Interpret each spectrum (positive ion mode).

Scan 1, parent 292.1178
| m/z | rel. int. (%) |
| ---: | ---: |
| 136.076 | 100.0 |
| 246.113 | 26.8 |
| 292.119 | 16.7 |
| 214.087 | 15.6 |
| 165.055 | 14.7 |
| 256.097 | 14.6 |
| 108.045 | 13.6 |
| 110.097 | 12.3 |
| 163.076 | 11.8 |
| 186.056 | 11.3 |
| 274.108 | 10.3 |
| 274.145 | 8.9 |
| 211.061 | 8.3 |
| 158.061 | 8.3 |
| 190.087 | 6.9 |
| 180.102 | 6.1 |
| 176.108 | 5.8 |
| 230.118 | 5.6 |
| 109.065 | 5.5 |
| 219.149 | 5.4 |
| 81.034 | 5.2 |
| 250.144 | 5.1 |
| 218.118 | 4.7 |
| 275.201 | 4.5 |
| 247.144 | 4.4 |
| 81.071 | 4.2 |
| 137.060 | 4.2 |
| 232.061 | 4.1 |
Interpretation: Likely formula C15H17NO5 ([M+H]+, ion C15H18NO5+). It comes off at 672 s.
Annotated peaks: 81.034 C5H5O+; 81.071 C6H9+; 108.045 C6H6NO+; 109.065 C7H9O+; 110.097 C7H12N+; 136.076 C8H10NO+; 137.060 C8H9O2+; 158.061 C10H8NO+; 163.076 C10H11O2+; 165.055 C9H9O3+; 176.108 C11H14NO+; 180.102 C10H14NO2+; 186.056 C11H8NO2+; 190.087 C11H12NO2+; 211.061 C10H11O5+ loss of C5H7N; 214.087 C13H12NO2+ loss of C2H6O3; 218.118 C13H16NO2+ loss of C2H2O3; 230.118 C14H16NO2+ loss of CH2O3; 232.061 C12H10NO4+ loss of C3H8O; 246.113 C14H16NO3+ loss of CH2O2; 274.108 C15H16NO4+ loss of H2O; 292.119 precursor

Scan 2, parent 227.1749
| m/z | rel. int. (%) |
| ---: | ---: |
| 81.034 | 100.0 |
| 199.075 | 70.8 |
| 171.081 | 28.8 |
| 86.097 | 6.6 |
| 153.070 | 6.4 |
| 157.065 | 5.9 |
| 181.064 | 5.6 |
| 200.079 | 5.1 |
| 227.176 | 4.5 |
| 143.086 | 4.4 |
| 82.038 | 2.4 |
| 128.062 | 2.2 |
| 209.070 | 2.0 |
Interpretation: Likely formula C12H22N2O2 ([M+H]+, ion C12H23N2O2+). Likely class: Carboxylic acids and derivatives. It comes off at 702 s.
Annotated peaks: 81.034 C5H5O+; 86.097 C5H12N+; 227.176 precursor
Candidates for C12H22N2O2 [M+H]+, with the chance of each: Cyclo(L-leucyl-leucyl), CC(C)CC1NC(=O)C(CC(C)C)NC1=O: 0.09; Cyclo-(Leu-Ile), CCC(C)C1N=C(O)C(CC(C)C)N=C1O: 0.05; other: 0.86

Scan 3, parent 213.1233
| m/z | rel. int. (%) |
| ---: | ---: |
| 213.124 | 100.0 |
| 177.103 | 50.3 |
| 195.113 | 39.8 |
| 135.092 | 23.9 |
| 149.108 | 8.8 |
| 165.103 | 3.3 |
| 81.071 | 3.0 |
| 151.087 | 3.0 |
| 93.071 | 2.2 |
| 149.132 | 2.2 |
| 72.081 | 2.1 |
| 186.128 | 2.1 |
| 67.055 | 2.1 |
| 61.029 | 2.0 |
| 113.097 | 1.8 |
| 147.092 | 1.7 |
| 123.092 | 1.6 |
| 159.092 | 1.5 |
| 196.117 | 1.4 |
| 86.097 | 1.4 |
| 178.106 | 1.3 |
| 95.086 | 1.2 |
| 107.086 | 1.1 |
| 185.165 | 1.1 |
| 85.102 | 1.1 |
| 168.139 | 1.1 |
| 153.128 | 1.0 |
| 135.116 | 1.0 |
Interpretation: Ion formula C10H17N2O3+; adduct and structure open. Likely class: Diazines. Possibly formed in the source. It comes off at 693 s.
Annotated peaks: 61.029 C2H5O2+; 67.055 C5H7+; 72.081 C4H10N+; 81.071 C6H9+; 93.071 C7H9+; 135.092 C8H11N2+ loss of C2H6O3; 149.108 C9H13N2+ loss of CH2O2 + H2O; 151.087 C8H11N2O+ loss of C2H6O2; 165.103 C9H13N2O+ loss of CH4O2; 177.103 C10H13N2O+ loss of 2 H2O; 195.113 C10H15N2O2+ loss of H2O; 213.124 precursor

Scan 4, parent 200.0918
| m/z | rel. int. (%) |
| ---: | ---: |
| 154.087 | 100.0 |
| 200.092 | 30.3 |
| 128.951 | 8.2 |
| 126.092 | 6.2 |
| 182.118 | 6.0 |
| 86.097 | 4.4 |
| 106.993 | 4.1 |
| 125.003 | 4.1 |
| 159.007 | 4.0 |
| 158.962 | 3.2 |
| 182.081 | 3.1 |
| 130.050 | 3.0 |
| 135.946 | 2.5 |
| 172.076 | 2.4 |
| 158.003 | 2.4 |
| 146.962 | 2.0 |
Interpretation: Ion formula C9H14NO4+; adduct and structure open. Likely class: Carboxylic acids and derivatives. It comes off at 672 s.
Annotated peaks: 86.097 C5H12N+; 126.092 C7H12NO+ loss of C2H2O3; 154.087 C8H12NO2+ loss of CH2O2; 200.092 precursor

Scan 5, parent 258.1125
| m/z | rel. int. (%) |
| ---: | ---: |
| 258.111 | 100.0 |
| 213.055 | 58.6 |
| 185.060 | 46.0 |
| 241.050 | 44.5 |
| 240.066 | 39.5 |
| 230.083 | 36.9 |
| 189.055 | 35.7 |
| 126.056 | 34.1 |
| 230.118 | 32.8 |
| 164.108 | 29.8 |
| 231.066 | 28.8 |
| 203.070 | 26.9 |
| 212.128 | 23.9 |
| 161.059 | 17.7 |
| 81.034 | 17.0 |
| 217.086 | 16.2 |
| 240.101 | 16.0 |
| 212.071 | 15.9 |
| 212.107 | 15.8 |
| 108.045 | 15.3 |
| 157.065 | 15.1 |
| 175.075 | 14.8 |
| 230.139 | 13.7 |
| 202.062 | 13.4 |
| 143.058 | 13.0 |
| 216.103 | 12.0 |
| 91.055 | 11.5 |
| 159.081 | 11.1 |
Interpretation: Ion formula C15H16NO3+; adduct and structure open. It comes off at 713 s.
Annotated peaks: 81.034 C5H5O+; 91.055 C7H7+; 108.045 C6H6NO+; 126.056 C6H8NO2+; 157.065 C11H9O+; 159.081 C11H11O+ loss of C4H5NO2; 185.060 C12H9O2+ loss of C3H7NO; 189.055 C11H9O3+ loss of C4H7N; 203.070 C12H11O3+ loss of C3H5N; 212.071 C13H10NO2+ loss of C2H6O; 212.107 C14H14NO+ loss of CH2O2; 213.055 C13H9O3+ loss of C2H7N; 216.103 C13H14NO2+ loss of C2H2O; 217.086 C13H13O3+ loss of C2H3N; 230.083 C13H12NO3+ loss of C2H4; 230.118 C14H16NO2+ loss of CO; 258.111 precursor

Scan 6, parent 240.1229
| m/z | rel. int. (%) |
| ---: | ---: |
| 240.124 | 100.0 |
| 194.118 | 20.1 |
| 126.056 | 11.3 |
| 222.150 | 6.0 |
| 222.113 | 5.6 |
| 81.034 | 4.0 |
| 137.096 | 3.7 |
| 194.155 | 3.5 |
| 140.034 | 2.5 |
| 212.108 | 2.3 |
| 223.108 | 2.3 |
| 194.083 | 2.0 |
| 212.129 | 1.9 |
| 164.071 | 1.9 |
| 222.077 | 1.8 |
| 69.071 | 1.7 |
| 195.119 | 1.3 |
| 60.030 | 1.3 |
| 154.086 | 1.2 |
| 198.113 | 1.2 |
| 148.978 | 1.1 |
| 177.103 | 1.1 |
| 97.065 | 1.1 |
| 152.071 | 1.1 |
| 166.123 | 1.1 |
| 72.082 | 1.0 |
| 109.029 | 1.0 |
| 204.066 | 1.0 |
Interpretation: Likely formula C12H17NO4 ([M+H]+, ion C12H18NO4+). It comes off at 680 s.
Annotated peaks: 69.071 C5H9+; 72.082 C4H10N+; 81.034 C5H5O+; 97.065 C6H9O+; 109.029 C6H5O2+; 126.056 C6H8NO2+; 137.096 C9H13O+; 140.034 C6H6NO3+; 152.071 C8H10NO2+ loss of C4H8O2; 164.071 C9H10NO2+ loss of C3H8O2; 166.123 C10H16NO+ loss of C2H2O3; 194.083 C10H12NO3+ loss of C2H6O; 194.118 C11H16NO2+ loss of CH2O2; 198.113 C10H16NO3+ loss of C2H2O; 212.129 C11H18NO3+ loss of CO; 222.113 C12H16NO3+ loss of H2O; 240.124 precursor

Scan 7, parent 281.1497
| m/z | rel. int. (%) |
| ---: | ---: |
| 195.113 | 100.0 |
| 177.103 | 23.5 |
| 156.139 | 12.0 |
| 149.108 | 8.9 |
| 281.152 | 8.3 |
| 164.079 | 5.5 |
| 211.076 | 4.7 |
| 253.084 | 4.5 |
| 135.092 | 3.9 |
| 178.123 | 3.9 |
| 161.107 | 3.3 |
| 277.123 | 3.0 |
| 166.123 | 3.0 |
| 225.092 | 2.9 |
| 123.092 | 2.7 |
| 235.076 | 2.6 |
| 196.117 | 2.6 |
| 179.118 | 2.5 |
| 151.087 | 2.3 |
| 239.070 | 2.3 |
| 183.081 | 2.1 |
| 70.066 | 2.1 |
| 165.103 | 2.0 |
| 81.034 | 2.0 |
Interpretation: Ion formula probably C14H21N2O4+. It comes off at 675 s.
Annotated peaks: 149.108 C9H13N2+; 156.139 C9H18NO+; 177.103 C10H13N2O+; 195.113 C10H15N2O2+ loss of C4H6O2; 281.152 precursor

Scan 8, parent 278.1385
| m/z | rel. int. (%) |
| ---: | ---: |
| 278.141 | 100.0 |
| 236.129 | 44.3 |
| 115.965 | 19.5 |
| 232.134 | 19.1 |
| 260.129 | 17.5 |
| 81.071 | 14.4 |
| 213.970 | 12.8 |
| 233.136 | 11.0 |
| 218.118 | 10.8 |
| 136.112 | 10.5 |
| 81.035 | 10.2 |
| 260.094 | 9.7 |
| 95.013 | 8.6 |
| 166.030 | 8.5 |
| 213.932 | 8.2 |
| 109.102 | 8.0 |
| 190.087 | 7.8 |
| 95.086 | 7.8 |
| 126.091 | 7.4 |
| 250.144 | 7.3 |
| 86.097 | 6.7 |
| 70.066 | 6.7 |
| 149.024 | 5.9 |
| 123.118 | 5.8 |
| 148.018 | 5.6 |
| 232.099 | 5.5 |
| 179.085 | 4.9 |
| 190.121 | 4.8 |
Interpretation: Ion formula C15H20NO4+; adduct and structure open. It comes off at 700 s.
Annotated peaks: 70.066 C4H8N+; 81.035 C5H5O+; 81.071 C6H9+; 86.097 C5H12N+; 95.013 C5H3O2+; 95.086 C7H11+; 109.102 C8H13+; 123.118 C9H15+; 126.091 C7H12NO+; 136.112 C9H14N+; 149.024 C8H5O3+; 190.087 C11H12NO2+ loss of C4H8O2; 218.118 C13H16NO2+ loss of C2H4O2; 232.134 C14H18NO2+ loss of CH2O2; 236.129 C13H18NO3+ loss of C2H2O; 260.129 C15H18NO3+ loss of H2O; 278.141 precursor

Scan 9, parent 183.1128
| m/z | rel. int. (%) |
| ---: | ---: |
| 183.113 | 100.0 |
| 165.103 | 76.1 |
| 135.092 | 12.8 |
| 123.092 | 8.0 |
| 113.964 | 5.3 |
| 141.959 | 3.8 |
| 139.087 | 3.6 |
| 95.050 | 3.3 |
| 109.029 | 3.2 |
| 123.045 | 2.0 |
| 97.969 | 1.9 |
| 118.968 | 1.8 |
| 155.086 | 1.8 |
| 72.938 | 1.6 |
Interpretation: Ion formula C9H15N2O2+; adduct and structure open. It comes off at 692 s.
Annotated peaks: 95.050 C6H7O+ loss of C3H8N2O; 109.029 C6H5O2+ loss of C3H10N2; 123.092 C7H11N2+ loss of C2H4O2; 135.092 C8H11N2+ loss of CH4O2; 139.087 C7H11N2O+ loss of C2H4O; 165.103 C9H13N2O+ loss of H2O; 183.113 precursor

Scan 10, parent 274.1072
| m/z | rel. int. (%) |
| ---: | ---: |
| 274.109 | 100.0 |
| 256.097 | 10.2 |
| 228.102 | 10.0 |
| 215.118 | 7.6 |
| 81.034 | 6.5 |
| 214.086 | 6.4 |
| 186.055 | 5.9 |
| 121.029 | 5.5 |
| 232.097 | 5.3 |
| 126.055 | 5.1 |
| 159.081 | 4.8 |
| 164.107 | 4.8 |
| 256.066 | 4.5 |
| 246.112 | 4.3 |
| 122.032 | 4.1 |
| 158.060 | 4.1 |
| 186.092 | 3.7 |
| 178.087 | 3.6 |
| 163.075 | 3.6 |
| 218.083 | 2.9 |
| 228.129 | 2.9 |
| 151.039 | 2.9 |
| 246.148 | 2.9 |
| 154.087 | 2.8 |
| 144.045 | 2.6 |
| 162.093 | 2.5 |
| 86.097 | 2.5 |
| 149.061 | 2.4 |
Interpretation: Ion formula C15H16NO4+; adduct and structure open. It comes off at 698 s.
Annotated peaks: 81.034 C5H5O+; 121.029 C7H5O2+; 126.055 C6H8NO2+; 144.045 C9H6NO+; 149.061 C9H9O2+; 151.039 C8H7O3+; 154.087 C8H12NO2+; 158.060 C10H8NO+; 159.081 C11H11O+; 163.075 C10H11O2+; 178.087 C10H12NO2+ loss of C5H4O2; 186.055 C11H8NO2+ loss of C4H8O2; 186.092 C12H12NO+ loss of C3H4O3; 218.083 C12H12NO3+ loss of C3H4O; 228.102 C14H14NO2+ loss of CH2O2; 232.097 C13H14NO3+ loss of C2H2O; 256.097 C15H14NO3+ loss of H2O; 274.109 precursor

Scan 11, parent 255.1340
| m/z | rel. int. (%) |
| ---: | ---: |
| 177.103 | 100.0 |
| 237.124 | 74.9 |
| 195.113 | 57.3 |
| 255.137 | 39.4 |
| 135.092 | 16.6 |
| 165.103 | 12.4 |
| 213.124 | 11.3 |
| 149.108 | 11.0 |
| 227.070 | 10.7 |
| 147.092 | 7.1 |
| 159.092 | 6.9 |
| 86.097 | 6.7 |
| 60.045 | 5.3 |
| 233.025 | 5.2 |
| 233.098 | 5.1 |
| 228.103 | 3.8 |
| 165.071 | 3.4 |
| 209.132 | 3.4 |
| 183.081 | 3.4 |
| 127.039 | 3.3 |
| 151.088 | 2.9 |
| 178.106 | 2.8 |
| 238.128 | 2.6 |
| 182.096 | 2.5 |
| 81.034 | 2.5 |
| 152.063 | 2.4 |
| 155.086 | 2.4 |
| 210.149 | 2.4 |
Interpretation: Likely formula C12H18N2O4 ([M+H]+, ion C12H19N2O4+). It comes off at 686 s.
Annotated peaks: 60.045 C2H6NO+; 86.097 C5H12N+; 135.092 C8H11N2+; 147.092 C9H11N2+; 149.108 C9H13N2+; 159.092 C10H11N2+ loss of C2H8O4; 165.103 C9H13N2O+ loss of C3H6O3; 177.103 C10H13N2O+ loss of C2H6O3; 195.113 C10H15N2O2+ loss of C2H4O2; 213.124 C10H17N2O3+ loss of C2H2O; 237.124 C12H17N2O3+ loss of H2O; 255.137 precursor

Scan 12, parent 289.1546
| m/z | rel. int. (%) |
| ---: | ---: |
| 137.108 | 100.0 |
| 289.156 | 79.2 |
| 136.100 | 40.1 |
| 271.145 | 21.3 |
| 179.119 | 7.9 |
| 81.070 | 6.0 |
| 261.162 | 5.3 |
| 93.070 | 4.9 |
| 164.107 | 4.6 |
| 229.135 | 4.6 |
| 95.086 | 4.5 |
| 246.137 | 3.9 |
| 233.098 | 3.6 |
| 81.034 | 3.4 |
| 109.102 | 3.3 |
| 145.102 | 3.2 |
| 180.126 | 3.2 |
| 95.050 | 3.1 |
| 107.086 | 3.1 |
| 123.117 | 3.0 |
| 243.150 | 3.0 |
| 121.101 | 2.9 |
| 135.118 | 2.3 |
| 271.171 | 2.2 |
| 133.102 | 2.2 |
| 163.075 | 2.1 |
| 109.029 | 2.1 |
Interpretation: Ion formula probably C16H21N2O3+. It comes off at 691 s.
Annotated peaks: 81.070 C6H9+; 93.070 C7H9+; 95.086 C7H11+; 136.100 C8H12N2+•; 137.108 C8H13N2+; 164.107 C10H14NO+; 179.119 C10H15N2O+; 229.135 C14H17N2O+ loss of C2H4O2; 261.162 C15H21N2O2+ loss of CO; 271.145 C16H19N2O2+ loss of H2O; 289.156 precursor

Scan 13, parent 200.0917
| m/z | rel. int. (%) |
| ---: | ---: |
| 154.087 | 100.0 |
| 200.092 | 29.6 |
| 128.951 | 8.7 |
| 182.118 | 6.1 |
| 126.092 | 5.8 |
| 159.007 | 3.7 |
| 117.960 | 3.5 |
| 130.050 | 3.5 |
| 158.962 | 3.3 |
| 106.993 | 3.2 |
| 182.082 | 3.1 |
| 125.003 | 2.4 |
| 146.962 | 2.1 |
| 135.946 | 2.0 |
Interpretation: Ion formula C9H14NO4+; adduct and structure open. Likely class: Carboxylic acids and derivatives. It comes off at 696 s.
Annotated peaks: 126.092 C7H12NO+ loss of C2H2O3; 154.087 C8H12NO2+ loss of CH2O2; 200.092 precursor

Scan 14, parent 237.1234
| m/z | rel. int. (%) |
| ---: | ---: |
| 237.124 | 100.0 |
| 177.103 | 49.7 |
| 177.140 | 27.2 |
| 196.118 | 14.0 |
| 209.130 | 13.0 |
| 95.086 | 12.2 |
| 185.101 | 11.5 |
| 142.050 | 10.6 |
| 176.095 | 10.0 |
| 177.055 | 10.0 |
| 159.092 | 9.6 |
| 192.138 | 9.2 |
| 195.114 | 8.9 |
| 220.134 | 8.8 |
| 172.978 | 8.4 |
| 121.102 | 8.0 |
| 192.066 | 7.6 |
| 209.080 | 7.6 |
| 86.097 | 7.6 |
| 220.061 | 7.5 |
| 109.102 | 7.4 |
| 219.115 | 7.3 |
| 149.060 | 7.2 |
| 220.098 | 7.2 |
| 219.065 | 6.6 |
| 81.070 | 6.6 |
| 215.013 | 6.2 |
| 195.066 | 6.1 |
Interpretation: Ion formula probably C12H17N2O3+. It comes off at 685 s.
Annotated peaks: 81.070 C6H9+; 86.097 C5H12N+; 95.086 C7H11+; 109.102 C8H13+; 121.102 C9H13+; 142.050 C6H8NO3+ loss of C6H9N; 149.060 C9H9O2+ loss of C3H8N2O; 159.092 C10H11N2+ loss of C2H6O3; 176.095 C10H12N2O+•; 177.055 C10H9O3+ loss of C2H8N2; 177.103 C10H13N2O+ loss of C2H4O2; 192.066 C10H10NO3+ loss of C2H7N; 195.114 C10H15N2O2+ loss of C2H2O; 209.130 C11H17N2O2+ loss of CO; 220.098 C12H14NO3+ loss of NH3; 237.124 precursor

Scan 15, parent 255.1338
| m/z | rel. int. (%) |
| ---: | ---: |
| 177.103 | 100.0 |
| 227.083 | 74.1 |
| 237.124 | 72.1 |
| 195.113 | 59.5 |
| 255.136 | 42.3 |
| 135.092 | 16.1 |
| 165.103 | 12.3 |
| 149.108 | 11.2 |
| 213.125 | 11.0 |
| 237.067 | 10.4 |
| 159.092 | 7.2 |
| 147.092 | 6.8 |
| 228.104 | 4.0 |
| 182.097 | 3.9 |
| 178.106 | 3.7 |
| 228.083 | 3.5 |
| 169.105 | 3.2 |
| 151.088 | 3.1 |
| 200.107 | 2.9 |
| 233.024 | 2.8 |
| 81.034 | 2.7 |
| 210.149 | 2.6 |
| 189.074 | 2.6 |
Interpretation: Likely formula C12H18N2O4 ([M+H]+, ion C12H19N2O4+). It comes off at 709 s.
Annotated peaks: 135.092 C8H11N2+; 147.092 C9H11N2+; 149.108 C9H13N2+; 159.092 C10H11N2+ loss of C2H8O4; 165.103 C9H13N2O+ loss of C3H6O3; 177.103 C10H13N2O+ loss of C2H6O3; 195.113 C10H15N2O2+ loss of C2H4O2; 213.125 C10H17N2O3+ loss of C2H2O; 237.124 C12H17N2O3+ loss of H2O; 255.136 precursor

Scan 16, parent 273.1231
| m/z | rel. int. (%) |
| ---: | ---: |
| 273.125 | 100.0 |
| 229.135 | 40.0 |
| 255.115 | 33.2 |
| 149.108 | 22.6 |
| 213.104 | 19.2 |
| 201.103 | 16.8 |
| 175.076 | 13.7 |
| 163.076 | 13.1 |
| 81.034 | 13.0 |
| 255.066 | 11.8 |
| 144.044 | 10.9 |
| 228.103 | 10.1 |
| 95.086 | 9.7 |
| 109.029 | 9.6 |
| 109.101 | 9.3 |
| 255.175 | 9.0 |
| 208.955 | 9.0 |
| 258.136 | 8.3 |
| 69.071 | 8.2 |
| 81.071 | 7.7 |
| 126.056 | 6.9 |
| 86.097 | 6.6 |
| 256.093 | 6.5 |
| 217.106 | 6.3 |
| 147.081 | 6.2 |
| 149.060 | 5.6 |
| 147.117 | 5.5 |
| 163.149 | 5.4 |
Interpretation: Ion formula C15H17N2O3+; adduct and structure open. It comes off at 690 s.
Annotated peaks: 69.071 C5H9+; 81.034 C5H5O+; 81.071 C6H9+; 86.097 C5H12N+; 95.086 C7H11+; 109.029 C6H5O2+; 109.101 C8H13+; 126.056 C6H8NO2+; 144.044 C9H6NO+; 147.081 C10H11O+; 147.117 C11H15+; 149.060 C9H9O2+; 149.108 C9H13N2+; 163.076 C10H11O2+; 175.076 C11H11O2+ loss of C4H6N2O; 201.103 C12H13N2O+ loss of C3H4O2; 228.103 C14H14NO2+ loss of CH3NO; 229.135 C14H17N2O+ loss of CO2; 273.125 precursor

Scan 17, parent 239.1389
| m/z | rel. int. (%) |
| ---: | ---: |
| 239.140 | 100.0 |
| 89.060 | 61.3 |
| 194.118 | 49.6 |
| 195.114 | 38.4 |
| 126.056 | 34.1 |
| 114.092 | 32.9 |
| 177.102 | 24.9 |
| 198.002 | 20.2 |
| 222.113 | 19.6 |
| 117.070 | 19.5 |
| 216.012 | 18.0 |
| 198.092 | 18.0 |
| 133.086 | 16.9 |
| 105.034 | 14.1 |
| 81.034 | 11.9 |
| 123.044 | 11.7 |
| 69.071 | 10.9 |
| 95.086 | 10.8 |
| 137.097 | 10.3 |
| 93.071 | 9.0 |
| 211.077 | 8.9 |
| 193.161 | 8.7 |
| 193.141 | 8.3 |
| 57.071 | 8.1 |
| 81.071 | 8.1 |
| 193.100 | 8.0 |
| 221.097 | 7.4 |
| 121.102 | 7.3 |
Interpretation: Ion formula probably C12H19N2O3+. It comes off at 671 s.
Annotated peaks: 57.071 C4H9+; 69.071 C5H9+; 81.034 C5H5O+; 81.071 C6H9+; 93.071 C7H9+; 95.086 C7H11+; 105.034 C7H5O+; 114.092 C6H12NO+; 117.070 C9H9+; 121.102 C9H13+; 123.044 C7H7O2+; 126.056 C6H8NO2+; 137.097 C9H13O+; 177.102 C10H13N2O+ loss of C2H6O2; 194.118 C11H16NO2+ loss of CH3NO; 195.114 C10H15N2O2+ loss of C2H4O; 222.113 C12H16NO3+ loss of NH3; 239.140 precursor
Candidates for C12H18N2O3 [M+H]+, with the chance of each: Secobarbital, C=CCC1(C(C)CCC)C(O)=NC(=O)N=C1O: 0.11; other: 0.89

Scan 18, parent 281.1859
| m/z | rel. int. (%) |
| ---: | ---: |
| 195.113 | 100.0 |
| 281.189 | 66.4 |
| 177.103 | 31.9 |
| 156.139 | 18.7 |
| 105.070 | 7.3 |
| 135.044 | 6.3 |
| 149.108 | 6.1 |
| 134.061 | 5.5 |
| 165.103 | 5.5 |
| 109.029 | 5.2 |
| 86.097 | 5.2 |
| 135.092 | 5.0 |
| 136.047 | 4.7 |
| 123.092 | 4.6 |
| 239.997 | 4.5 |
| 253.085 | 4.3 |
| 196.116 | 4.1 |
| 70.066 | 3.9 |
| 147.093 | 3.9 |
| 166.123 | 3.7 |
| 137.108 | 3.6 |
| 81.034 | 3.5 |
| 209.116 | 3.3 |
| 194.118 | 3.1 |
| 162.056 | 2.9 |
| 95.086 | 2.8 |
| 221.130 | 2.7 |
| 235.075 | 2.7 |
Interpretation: Ion formula C15H25N2O3+; adduct and structure open. It comes off at 699 s.
Annotated peaks: 86.097 C5H12N+; 105.070 C8H9+; 109.029 C6H5O2+; 123.092 C7H11N2+; 134.061 C8H8NO+; 135.044 C8H7O2+; 135.092 C8H11N2+; 149.108 C9H13N2+; 156.139 C9H18NO+; 165.103 C9H13N2O+; 177.103 C10H13N2O+; 195.113 C10H15N2O2+ loss of C5H10O; 281.189 precursor

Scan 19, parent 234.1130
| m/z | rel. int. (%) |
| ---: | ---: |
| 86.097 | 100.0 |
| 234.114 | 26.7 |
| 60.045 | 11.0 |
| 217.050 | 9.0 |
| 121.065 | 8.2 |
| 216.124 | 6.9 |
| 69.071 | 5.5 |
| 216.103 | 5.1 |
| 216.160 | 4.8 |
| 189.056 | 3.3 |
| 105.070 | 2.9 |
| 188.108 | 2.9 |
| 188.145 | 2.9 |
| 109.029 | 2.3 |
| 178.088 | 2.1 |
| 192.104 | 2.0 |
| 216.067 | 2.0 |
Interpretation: Ion formula probably C13H16NO3+. It comes off at 691 s.
Annotated peaks: 60.045 C2H6NO+; 69.071 C5H9+; 86.097 C5H12N+; 121.065 C8H9O+; 216.103 C13H14NO2+ loss of H2O; 234.114 precursor

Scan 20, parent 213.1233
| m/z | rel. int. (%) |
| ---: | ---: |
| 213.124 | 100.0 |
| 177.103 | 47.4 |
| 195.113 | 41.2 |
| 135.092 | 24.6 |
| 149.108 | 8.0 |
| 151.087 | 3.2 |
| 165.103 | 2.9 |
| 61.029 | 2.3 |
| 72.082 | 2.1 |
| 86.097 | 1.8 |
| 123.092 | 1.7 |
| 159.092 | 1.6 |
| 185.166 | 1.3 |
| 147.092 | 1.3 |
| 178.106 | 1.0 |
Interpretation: Ion formula C10H17N2O3+; adduct and structure open. Likely class: Diazines. It comes off at 670 s.
Annotated peaks: 61.029 C2H5O2+; 72.082 C4H10N+; 135.092 C8H11N2+ loss of C2H6O3; 149.108 C9H13N2+ loss of CH2O2 + H2O; 151.087 C8H11N2O+ loss of C2H6O2; 165.103 C9H13N2O+ loss of CH4O2; 177.103 C10H13N2O+ loss of 2 H2O; 195.113 C10H15N2O2+ loss of H2O; 213.124 precursor

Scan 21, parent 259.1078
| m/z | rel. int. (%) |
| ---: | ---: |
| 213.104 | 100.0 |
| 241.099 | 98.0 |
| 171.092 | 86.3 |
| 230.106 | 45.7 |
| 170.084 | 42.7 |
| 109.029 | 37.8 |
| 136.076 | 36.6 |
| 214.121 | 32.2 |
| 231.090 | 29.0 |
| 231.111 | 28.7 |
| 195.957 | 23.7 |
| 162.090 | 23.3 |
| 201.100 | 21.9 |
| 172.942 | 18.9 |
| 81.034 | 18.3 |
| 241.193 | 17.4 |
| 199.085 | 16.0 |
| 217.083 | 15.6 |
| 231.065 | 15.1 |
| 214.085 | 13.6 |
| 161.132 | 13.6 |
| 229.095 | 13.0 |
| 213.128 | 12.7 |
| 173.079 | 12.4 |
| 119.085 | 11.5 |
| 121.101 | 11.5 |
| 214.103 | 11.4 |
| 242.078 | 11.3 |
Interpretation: Ion formula C14H15N2O3+; adduct and structure open. It comes off at 700 s.
Annotated peaks: 81.034 C5H5O+; 109.029 C6H5O2+; 119.085 C9H11+; 136.076 C8H10NO+; 170.084 C11H10N2+•; 171.092 C11H11N2+ loss of C3H4O3; 213.104 C13H13N2O+ loss of CH2O2; 230.106 C13H14N2O2+•; 231.090 C13H13NO3+•; 241.099 C14H13N2O2+ loss of H2O

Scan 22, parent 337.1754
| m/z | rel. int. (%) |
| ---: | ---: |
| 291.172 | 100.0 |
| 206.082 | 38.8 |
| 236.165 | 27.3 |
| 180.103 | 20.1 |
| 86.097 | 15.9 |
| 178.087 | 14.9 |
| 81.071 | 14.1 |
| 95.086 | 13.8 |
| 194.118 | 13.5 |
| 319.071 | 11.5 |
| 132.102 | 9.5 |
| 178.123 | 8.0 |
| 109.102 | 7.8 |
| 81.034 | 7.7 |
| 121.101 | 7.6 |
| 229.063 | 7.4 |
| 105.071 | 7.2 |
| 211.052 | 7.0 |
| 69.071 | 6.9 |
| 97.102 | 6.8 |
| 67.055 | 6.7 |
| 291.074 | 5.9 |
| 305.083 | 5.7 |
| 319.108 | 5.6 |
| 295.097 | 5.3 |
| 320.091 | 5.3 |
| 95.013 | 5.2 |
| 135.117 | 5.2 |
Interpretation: Likely formula C17H24N2O5 ([M+H]+, ion C17H25N2O5+). It comes off at 714 s.
Annotated peaks: 67.055 C5H7+; 69.071 C5H9+; 81.034 C5H5O+; 81.071 C6H9+; 86.097 C5H12N+; 95.013 C5H3O2+; 95.086 C7H11+; 97.102 C7H13+; 105.071 C8H9+; 109.102 C8H13+; 121.101 C9H13+; 132.102 C6H14NO2+; 135.117 C10H15+; 178.087 C10H12NO2+; 178.123 C11H16NO+; 180.103 C10H14NO2+; 194.118 C11H16NO2+; 206.082 C11H12NO3+; 236.165 C14H22NO2+; 291.172 C16H23N2O3+ loss of CH2O2

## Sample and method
Source given for the study: cereal vinegar sediment (food)
MS platform: Q Exactive HF-X
Extract: 80% methanol
Material: cereal vinegar sediment
Method: positive mode, HSS T3, Q Exactive HF-X
Title: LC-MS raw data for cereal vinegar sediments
